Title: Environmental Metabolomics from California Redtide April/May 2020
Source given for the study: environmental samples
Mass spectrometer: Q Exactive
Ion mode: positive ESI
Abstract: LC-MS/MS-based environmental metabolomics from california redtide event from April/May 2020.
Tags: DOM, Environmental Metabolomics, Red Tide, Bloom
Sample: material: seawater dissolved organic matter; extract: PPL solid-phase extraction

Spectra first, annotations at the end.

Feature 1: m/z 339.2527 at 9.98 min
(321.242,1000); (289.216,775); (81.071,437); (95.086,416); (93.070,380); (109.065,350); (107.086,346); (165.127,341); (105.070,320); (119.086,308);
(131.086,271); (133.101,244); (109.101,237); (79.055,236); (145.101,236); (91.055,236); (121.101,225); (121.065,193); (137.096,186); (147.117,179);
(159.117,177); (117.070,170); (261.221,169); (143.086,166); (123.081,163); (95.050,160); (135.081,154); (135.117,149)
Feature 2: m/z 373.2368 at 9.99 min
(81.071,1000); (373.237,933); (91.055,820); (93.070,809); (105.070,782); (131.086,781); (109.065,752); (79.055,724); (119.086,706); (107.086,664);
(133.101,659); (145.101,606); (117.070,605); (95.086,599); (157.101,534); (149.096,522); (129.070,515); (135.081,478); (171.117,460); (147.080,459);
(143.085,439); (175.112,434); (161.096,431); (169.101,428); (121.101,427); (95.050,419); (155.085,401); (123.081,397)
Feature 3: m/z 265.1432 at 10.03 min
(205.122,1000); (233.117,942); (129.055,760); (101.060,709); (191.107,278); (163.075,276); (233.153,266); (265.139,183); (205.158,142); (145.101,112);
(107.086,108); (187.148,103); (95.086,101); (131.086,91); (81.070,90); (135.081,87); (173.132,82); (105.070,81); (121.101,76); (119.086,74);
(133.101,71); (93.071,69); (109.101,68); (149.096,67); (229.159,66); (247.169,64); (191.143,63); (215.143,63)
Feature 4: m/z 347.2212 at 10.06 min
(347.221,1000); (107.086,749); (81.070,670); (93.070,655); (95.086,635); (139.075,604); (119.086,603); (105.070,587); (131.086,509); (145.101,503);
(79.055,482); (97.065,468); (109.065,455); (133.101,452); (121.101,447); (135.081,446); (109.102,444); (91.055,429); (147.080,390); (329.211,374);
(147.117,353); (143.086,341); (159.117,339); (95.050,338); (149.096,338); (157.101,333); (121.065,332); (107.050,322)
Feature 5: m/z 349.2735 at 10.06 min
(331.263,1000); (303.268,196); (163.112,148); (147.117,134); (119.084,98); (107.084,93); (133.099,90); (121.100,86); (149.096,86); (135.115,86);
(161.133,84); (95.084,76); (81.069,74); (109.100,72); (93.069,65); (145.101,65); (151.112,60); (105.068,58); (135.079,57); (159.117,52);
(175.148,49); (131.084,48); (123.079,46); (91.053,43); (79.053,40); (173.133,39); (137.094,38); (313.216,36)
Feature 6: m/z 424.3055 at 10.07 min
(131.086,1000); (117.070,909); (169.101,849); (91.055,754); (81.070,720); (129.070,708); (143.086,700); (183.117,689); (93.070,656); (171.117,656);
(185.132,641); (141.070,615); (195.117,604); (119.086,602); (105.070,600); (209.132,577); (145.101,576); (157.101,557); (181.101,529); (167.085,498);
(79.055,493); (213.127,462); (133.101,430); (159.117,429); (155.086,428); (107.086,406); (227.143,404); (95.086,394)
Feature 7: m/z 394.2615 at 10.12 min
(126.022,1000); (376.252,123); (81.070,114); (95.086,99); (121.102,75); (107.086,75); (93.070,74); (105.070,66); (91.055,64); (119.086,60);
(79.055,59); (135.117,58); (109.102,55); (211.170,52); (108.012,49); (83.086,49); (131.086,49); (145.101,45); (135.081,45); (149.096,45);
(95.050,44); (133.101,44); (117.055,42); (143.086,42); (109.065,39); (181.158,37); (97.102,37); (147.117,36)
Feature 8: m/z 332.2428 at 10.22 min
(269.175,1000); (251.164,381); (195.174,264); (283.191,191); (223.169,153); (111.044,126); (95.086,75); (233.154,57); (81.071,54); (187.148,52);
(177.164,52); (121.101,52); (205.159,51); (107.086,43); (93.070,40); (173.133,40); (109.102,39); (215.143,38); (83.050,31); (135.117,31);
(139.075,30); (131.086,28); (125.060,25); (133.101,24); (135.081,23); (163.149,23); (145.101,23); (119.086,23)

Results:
1 (339.2527): The ion is C20H35O4+.
Peak formulas, by exact mass: 79.055 = C6H7+ | 81.071 = C6H9+ | 91.055 = C7H7+ | 93.070 = C7H9+ | 95.050 = C6H7O+ | 95.086 = C7H11+ | 105.070 = C8H9+ | 107.086 = C8H11+ | 109.065 = C7H9O+ | 109.101 = C8H13+ | 117.070 = C9H9+ | 119.086 = C9H11+ | 121.065 = C8H9O+ | 123.081 = C8H11O+ | 131.086 = C10H11+ | 135.081 = C9H11O+ | 135.117 = C10H15+ | 137.096 = C9H13O+ | 143.086 = C11H11+ | 145.101 = C11H13+ | 147.117 = C11H15+ | 159.117 = C12H15+ | 165.127 = C11H17O+ | 261.221 = C18H29O+ (loss of C2H6O3) | 289.216 = C19H29O2+ (loss of CH6O2) | 321.242 = C20H33O3+ (loss of H2O)
2 (373.2368): C23H32O4, [M+H]+: Prorenoate or an isomer (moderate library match). CC12CCC(=O)C=C1C1CC1C1C2CCC2(C)C1CCC2(O)CCC(=O)O.
Peak formulas, by exact mass: 79.055 = C6H7+ | 81.071 = C6H9+ | 91.055 = C7H7+ | 93.070 = C7H9+ | 95.086 = C7H11+ | 105.070 = C8H9+ | 107.086 = C8H11+ | 109.065 = C7H9O+ | 117.070 = C9H9+ | 119.086 = C9H11+ | 123.081 = C8H11O+ | 129.070 = C10H9+ | 131.086 = C10H11+ | 135.081 = C9H11O+ | 143.085 = C11H11+ | 145.101 = C11H13+ | 149.096 = C10H13O+ | 155.085 = C12H11+ | 157.101 = C12H13+ | 161.096 = C11H13O+ | 169.101 = C13H13+ | 171.117 = C13H15+ | 373.237 = precursor
3 (265.1432): Likely formula C15H20O4 ([M+H]+, ion C15H21O4+).
Peak formulas, by exact mass: 81.070 = C6H9+ | 93.071 = C7H9+ | 95.086 = C7H11+ | 101.060 = C5H9O2+ | 105.070 = C8H9+ | 107.086 = C8H11+ | 109.101 = C8H13+ | 119.086 = C9H11+ | 129.055 = C6H9O3+ | 131.086 = C10H11+ | 135.081 = C9H11O+ | 145.101 = C11H13+ | 149.096 = C10H13O+ | 163.075 = C10H11O2+ | 173.132 = C13H17+ (loss of C2H4O4) | 187.148 = C14H19+ (loss of CH2O4) | 191.107 = C12H15O2+ (loss of C3H6O2) | 191.143 = C13H19O+ (loss of C2H2O3) | 205.122 = C13H17O2+ (loss of C2H4O2) | 233.117 = C14H17O3+ (loss of CH4O)
4 (347.2212): Likely formula C21H30O4 ([M+H]+, ion C21H31O4+).
Peak formulas, by exact mass: 79.055 = C6H7+ | 81.070 = C6H9+ | 91.055 = C7H7+ | 93.070 = C7H9+ | 95.050 = C6H7O+ | 95.086 = C7H11+ | 97.065 = C6H9O+ | 105.070 = C8H9+ | 107.050 = C7H7O+ | 107.086 = C8H11+ | 109.065 = C7H9O+ | 109.102 = C8H13+ | 119.086 = C9H11+ | 121.065 = C8H9O+ | 131.086 = C10H11+ | 135.081 = C9H11O+ | 139.075 = C8H11O2+ | 143.086 = C11H11+ | 145.101 = C11H13+ | 147.080 = C10H11O+ | 147.117 = C11H15+ | 149.096 = C10H13O+ | 157.101 = C12H13+ | 159.117 = C12H15+ | 329.211 = C21H29O3+ (loss of H2O) | 347.221 = precursor
5 (349.2735): The ion is C22H37O3+.
Peak formulas, by exact mass: 145.101 = C11H13+ | 147.117 = C11H15+ | 149.096 = C10H13O+ | 151.112 = C10H15O+ | 159.117 = C12H15+ | 161.133 = C12H17+ | 163.112 = C11H15O+ | 175.148 = C13H19+ | 303.268 = C21H35O+ (loss of CH2O2) | 331.263 = C22H35O2+ (loss of H2O)
Ranked candidates for C22H36O3 [M+H]+: CC=Cc1oc(CCCCCCCCCCCCC(=O)O)c(C)c1C (in silico) 6% | CCCC=Cc1oc(CCCCCCCCCCC(=O)O)c(C)c1C 6% | something else 88%
6 (424.3055): Likely formula C24H38O5 ([M+NH4]+, ion C24H42NO5+).
Peak formulas, by exact mass: 79.055 = C6H7+ | 81.070 = C6H9+ | 91.055 = C7H7+ | 93.070 = C7H9+ | 95.086 = C7H11+ | 105.070 = C8H9+ | 107.086 = C8H11+ | 117.070 = C9H9+ | 119.086 = C9H11+ | 129.070 = C10H9+ | 131.086 = C10H11+ | 141.070 = C11H9+ | 143.086 = C11H11+ | 145.101 = C11H13+ | 155.086 = C12H11+ | 157.101 = C12H13+ | 159.117 = C12H15+ | 167.085 = C13H11+ | 169.101 = C13H13+ | 171.117 = C13H15+ | 181.101 = C14H13+ | 183.117 = C14H15+ | 185.132 = C14H17+ | 195.117 = C15H15+ | 209.132 = C16H17+ | 213.127 = C15H17O+ | 227.143 = C16H19O+
7 (394.2615): Likely formula C19H39NO5S ([M+H]+, ion C19H40NO5S+).
Peak formulas, by exact mass: 79.055 = C6H7+ | 81.070 = C6H9+ | 83.086 = C6H11+ | 91.055 = C7H7+ | 93.070 = C7H9+ | 95.050 = C6H7O+ | 95.086 = C7H11+ | 105.070 = C8H9+ | 107.086 = C8H11+ | 108.012 = C2H6NO2S+ | 109.102 = C8H13+ | 117.055 = C5H9O3+ | 119.086 = C9H11+ | 126.022 = C2H8NO3S+ | 131.086 = C10H11+ | 135.081 = C9H11O+ | 135.117 = C10H15+ | 143.086 = C11H11+ | 145.101 = C11H13+ | 149.096 = C10H13O+ | 211.170 = C13H23O2+ | 376.252 = C19H38NO4S+ (loss of H2O)
Ranked candidates for C19H39NO5S [M+H]+: CCCCCCCCCCCCCCC(O)CC(=O)NCCS(=O)(=O)O (in silico) 11% | something else 89%
8 (332.2428): Likely formula C17H30O5 ([M+NH4]+, ion C17H34NO5+).
Peak formulas, by exact mass: 81.071 = C6H9+ | 93.070 = C7H9+ | 95.086 = C7H11+ | 107.086 = C8H11+ | 111.044 = C6H7O2+ | 177.164 = C13H21+ | 187.148 = C14H19+ | 195.174 = C13H23O+ | 205.159 = C14H21O+ | 223.169 = C14H23O2+ | 233.154 = C15H21O2+ (loss of C2H13NO3) | 251.164 = C15H23O3+ (loss of C2H11NO2) | 269.175 = C15H25O4+ (loss of C2H9NO) | 283.191 = C16H27O4+ (loss of CH7NO)
